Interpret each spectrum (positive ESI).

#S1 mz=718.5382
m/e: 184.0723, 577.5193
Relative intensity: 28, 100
ion: C5H15NO4P+, C37H69O4+
Assignment: Ion formula C39H77NO8P+; adduct and structure open. Estimated probability 0.99. Elutes at 399 s.

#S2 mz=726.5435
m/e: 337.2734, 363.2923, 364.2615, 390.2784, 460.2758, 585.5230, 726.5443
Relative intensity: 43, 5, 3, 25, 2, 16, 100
ion: C21H37O3+, -, -, -, -, C39H69O3+, C41H77NO7P+ (precursor)
Assignment: [M+H]+ of PE O-36:4, C41H76NO7P. Estimated probability 0.98. Elutes at 400 s.

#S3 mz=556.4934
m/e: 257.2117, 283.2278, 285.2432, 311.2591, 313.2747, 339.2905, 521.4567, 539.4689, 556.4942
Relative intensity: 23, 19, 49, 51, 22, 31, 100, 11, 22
ion: C15H29O3+, C17H31O3+, C17H33O3+, C19H35O3+, C19H37O3+, C21H39O3+, C33H61O4+ loss of H2O + NH3, C33H63O5+ loss of NH3, C33H66NO5+ (precursor)
Assignment: Lipid: DG 30:1 (C33H62O5, [M+NH4]+). Elutes at 401 s.

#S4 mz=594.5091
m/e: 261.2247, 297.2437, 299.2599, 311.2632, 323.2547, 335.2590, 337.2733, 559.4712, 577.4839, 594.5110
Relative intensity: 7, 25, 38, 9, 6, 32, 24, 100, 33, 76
ion: -, C18H33O3+, C18H35O3+, -, -, C21H35O3+, C21H37O3+, C36H63O4+ loss of H2O + NH3, C36H65O5+ loss of NH3, C36H68NO5+ (precursor)
Assignment: Level 3: DG 33:3 | C36H64O5 | [M+NH4]+. Sum composition; the individual chains are not resolved. Elutes at 404 s.

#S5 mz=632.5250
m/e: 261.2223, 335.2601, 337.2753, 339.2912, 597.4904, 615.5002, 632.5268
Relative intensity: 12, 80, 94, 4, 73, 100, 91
ion: C18H29O+, C21H35O3+, C21H37O3+, C21H39O3+, C39H65O4+ loss of H2O + NH3, C39H67O5+ loss of NH3, C39H70NO5+ (precursor)
Assignment: Lipid: DG 18:2_18:3 (C39H66O5, [M+NH4]+). Elutes at 405 s.

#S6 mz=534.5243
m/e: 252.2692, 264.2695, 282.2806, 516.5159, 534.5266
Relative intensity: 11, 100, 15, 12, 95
ion: C17H34N+, C18H34N+, C18H36NO+, C35H66NO+ loss of H2O, C35H68NO2+ (precursor)
Assignment: Ion formula C35H68NO2+; adduct and structure open. Likely class: Sphingolipids. Estimated probability 1.00. Elutes at 416 s.

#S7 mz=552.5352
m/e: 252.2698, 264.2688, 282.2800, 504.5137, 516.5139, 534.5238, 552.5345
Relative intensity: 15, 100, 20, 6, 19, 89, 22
ion: C17H34N+, C18H34N+, C18H36NO+, C34H66NO+ loss of CH4O2, C35H66NO+ loss of 2 H2O, C35H68NO2+ loss of H2O, C35H70NO3+ (precursor)
Assignment: Cer 18:1;O2/17:0, C35H69NO3, [M+H]+; ceramide by its class-specific fragments. Elutes at 417 s.

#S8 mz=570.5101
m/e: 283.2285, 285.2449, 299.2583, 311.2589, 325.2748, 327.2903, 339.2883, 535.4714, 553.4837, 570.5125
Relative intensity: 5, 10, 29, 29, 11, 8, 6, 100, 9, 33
ion: C17H31O3+, C17H33O3+, C18H35O3+, C19H35O3+, C20H37O3+, C20H39O3+, C21H39O3+, C34H63O4+ loss of H2O + NH3, C34H65O5+ loss of NH3, C34H68NO5+ (precursor)
Assignment: diacylglycerol; DG 31:1; C34H64O5; [M+NH4]+. Elutes at 417 s.

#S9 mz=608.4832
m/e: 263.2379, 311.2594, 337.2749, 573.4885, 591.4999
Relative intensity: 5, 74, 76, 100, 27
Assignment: No confident match or formula. Elutes at 419 s.

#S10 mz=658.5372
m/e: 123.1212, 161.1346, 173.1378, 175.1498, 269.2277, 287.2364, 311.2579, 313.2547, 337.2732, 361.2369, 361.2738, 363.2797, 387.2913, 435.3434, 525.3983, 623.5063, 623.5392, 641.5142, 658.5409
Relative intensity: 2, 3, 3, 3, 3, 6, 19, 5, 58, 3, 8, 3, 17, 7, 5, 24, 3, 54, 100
ion: -, -, -, C13H19+, C20H29+, C20H31O+, C19H35O3+, C22H33O+, C21H37O3+, C22H33O4+, C23H37O3+, -, C25H39O3+, C27H47O4+, -, C41H67O4+ loss of H2O + NH3, -, C41H69O5+ loss of NH3, C41H72NO5+ (precursor)
Assignment: Fragments are those of a diacylglycerol. Mass fits DG 38:6, C41H68O5, as [M+NH4]+. Elutes at 420 s.

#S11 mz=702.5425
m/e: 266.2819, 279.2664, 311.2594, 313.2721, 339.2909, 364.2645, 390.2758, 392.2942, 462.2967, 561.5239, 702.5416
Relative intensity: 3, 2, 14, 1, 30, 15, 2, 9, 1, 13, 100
ion: C18H36N+, C19H35O+, C19H35O3+, C19H37O3+, C21H39O3+, -, C20H41NO4P+, C20H43NO4P+, C23H45NO6P+, C37H69O3+, C39H77NO7P+ (precursor)
Assignment: Likely formula C39H76NO7P ([M+H]+, ion C39H77NO7P+). Likely class: Glycerophospholipids. Estimated probability 0.98. Elutes at 420 s.

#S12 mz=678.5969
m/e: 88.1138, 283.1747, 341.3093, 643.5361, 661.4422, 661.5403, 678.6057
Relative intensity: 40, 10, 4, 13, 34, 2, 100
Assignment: Unknown. Elutes at 422 s.

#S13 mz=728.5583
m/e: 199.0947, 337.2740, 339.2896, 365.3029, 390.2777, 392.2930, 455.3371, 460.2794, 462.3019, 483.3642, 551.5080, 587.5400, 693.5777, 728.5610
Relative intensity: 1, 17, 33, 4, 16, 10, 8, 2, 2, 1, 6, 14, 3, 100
ion: C10H15O4+, C21H37O3+, C21H39O3+, C23H41O3+, -, -, -, C23H43NO6P+, C23H45NO6P+, -, C35H67O4+, C39H71O3+, -, C41H79NO7P+ (precursor)
Assignment: Likely formula C41H78NO7P ([M+H]+, ion C41H79NO7P+). Estimated probability 0.97. Elutes at 422 s.

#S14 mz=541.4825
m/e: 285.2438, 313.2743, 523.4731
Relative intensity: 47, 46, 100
ion: C17H33O3+, C19H37O3+, C33H63O4+ loss of H2O
Assignment: Likely formula C33H64O5 ([M+H]+, ion C33H65O5+). Likely class: Glycerolipids. Estimated probability 1.00. Elutes at 429 s.

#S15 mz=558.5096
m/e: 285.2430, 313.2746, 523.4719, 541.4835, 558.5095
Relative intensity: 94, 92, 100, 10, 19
ion: C17H33O3+, C19H37O3+, C33H63O4+ loss of H2O + NH3, C33H65O5+ loss of NH3, C33H68NO5+ (precursor)
Assignment: Fragments are those of a diacylglycerol. Mass fits DG 14:0_16:0, C33H64O5, as [M+NH4]+. Elutes at 430 s.

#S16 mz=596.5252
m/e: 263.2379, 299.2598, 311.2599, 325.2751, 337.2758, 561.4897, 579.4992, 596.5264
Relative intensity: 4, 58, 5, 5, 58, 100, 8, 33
ion: C18H31O+, C18H35O3+, C19H35O3+, C20H37O3+, C21H37O3+, C36H65O4+ loss of H2O + NH3, C36H67O5+ loss of NH3, C36H70NO5+ (precursor)
Assignment: Fragments are those of a diacylglycerol. Mass fits DG 15:0_18:2, C36H66O5, as [M+NH4]+. Double-bond positions are not determined. Elutes at 430 s.

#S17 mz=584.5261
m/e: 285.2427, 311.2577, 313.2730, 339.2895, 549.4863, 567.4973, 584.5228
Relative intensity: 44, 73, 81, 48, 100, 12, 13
ion: C17H33O3+, C19H35O3+, C19H37O3+, C21H39O3+, C35H65O4+ loss of H2O + NH3, C35H67O5+ loss of NH3, C35H70NO5+ (precursor)
Assignment: diacylglycerol; DG 32:1; C35H66O5; [M+NH4]+. Only the total of carbons and double bonds is known. Elutes at 434 s.

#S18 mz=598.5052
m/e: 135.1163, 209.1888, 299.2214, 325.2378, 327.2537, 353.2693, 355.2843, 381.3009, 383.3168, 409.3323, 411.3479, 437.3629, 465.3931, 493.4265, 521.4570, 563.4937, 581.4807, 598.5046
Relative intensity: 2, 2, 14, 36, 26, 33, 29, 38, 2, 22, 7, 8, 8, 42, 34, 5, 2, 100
ion: C10H15+, C14H25O+, C17H31O4+, C19H33O4+, C19H35O4+, C21H37O4+, C21H39O4+, C23H41O4+, C23H43O4+, C25H45O4+, C25H47O4+, C27H49O4+, C29H53O4+, C31H57O4+, C33H61O4+ loss of C2H7NO2, -, C35H65O6+ loss of NH3, C35H68NO6+ (precursor)
Assignment: [M+NH4]+ of TG 32:1, C35H64O6 (rule-based lipid annotation). Sum composition; the individual chains are not resolved. Elutes at 435 s.

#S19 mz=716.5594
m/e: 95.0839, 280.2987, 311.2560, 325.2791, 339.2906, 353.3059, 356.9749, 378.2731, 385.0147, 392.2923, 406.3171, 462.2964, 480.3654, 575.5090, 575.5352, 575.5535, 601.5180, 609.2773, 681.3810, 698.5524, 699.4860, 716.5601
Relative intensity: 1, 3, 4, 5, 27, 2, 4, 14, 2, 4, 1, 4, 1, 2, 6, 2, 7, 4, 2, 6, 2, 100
ion: -, C19H38N+, C19H35O3+, -, C21H39O3+, C22H41O3+, -, -, -, -, -, C23H45NO6P+, -, C37H67O4+, -, C35H76O3P+, -, -, -, C40H77NO6P+ loss of H2O, -, C40H79NO7P+ (precursor)
Assignment: Likely formula C40H78NO7P ([M+H]+, ion C40H79NO7P+). Likely class: Glycerophospholipids. Estimated probability 0.94. Elutes at 435 s.

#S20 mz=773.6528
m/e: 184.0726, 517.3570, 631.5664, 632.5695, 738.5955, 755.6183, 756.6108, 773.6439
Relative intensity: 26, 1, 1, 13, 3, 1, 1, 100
ion: C5H15NO4P+, -, -, -, -, -, -, -
Assignment: Lipid: SM 39:1;O2 (C44H89N2O6P, [M+H]+). Elutes at 435 s.

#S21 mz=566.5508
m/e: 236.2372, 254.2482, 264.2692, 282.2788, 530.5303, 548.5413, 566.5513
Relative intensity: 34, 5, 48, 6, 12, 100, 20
ion: C16H30N+, C16H32NO+, C18H34N+, C18H36NO+, C36H68NO+ loss of 2 H2O, C36H70NO2+ loss of H2O, C36H72NO3+ (precursor)
Assignment: ceramide; Cer 36:1;O2; C36H71NO3; [M+H]+. Elutes at 437 s.

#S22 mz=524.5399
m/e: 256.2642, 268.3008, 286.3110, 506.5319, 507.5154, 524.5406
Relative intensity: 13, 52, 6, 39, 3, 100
ion: C16H34NO+, C18H38N+, C18H40NO+, C34H68NO+ loss of H2O, C34H67O2+ loss of NH3, C34H70NO2+ (precursor)
Assignment: Likely formula C34H69NO2 ([M+H]+, ion C34H70NO2+). Estimated probability 0.99. Elutes at 439 s.
Possible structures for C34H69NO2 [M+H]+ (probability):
N-[(2S,3R)-3-hydroxyoctadecan-2-yl]hexadecanamide, CCCCCCCCCCCCCCCC(=O)NC(C)C(O)CCCCCCCCCCCCCCC 0.30
other 0.70

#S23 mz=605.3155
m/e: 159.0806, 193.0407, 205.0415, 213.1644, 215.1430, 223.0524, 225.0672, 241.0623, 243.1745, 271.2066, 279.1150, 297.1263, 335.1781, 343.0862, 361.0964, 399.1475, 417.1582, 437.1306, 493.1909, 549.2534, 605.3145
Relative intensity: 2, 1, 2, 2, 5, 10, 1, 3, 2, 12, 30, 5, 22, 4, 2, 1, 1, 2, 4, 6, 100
ion: C11H11O+, -, -, C16H21+, C15H19O+, -, -, -, C17H23O+, C19H27O+, -, -, -, -, -, -, -, -, -, -, C33H51O6P2+ (precursor)
Assignment: [M+H]+ of C33H50O6P2. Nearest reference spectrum Bis (2,4-di-tert-butylphenyl) pentaerythritol diphosphite, CC(C)(C)c1ccc(OP2OCC3(CO2)COP(Oc2ccc(C(C)(C)C)cc2C(C)(C)C)OC3)c(C(C)(C)C)c1; the fit is partial, so an isomer is as likely. Elutes at 440 s.

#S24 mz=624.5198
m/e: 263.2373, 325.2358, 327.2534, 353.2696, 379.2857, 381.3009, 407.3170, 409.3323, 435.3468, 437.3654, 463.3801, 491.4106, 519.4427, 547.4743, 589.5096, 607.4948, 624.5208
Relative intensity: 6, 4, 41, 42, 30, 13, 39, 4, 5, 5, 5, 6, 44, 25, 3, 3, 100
ion: C18H31O+, C19H33O4+, C19H35O4+, C21H37O4+, C23H39O4+, C23H41O4+, C25H43O4+, C25H45O4+, C27H47O4+, C27H49O4+, C29H51O4+, C31H55O4+, C33H59O4+, C35H63O4+ loss of C2H7NO2, -, C37H67O6+ loss of NH3, -
Assignment: Level 3: TG 34:2 | C37H66O6 | [M+NH4]+. Elutes at 440 s.

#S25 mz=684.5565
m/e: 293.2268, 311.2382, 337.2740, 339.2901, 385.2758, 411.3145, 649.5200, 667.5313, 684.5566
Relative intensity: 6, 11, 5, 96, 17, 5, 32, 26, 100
ion: C22H29+, C22H31O+, C21H37O3+, C21H39O3+, C25H37O3+, -, C43H69O4+ loss of H2O + NH3, C43H71O5+ loss of NH3, C43H74NO5+ (precursor)
Assignment: Level 3: DG 18:1_22:6 | C43H70O5 | [M+NH4]+. Elutes at 442 s.

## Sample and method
Organism: Homo sapiens
Treatment: vehicle control (untreated)
Material: white adipose tissue
Method: positive ion mode
Dataset: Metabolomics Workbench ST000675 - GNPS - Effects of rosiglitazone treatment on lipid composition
Tags: Metabolomics Workbench, ST000675, MS analysis
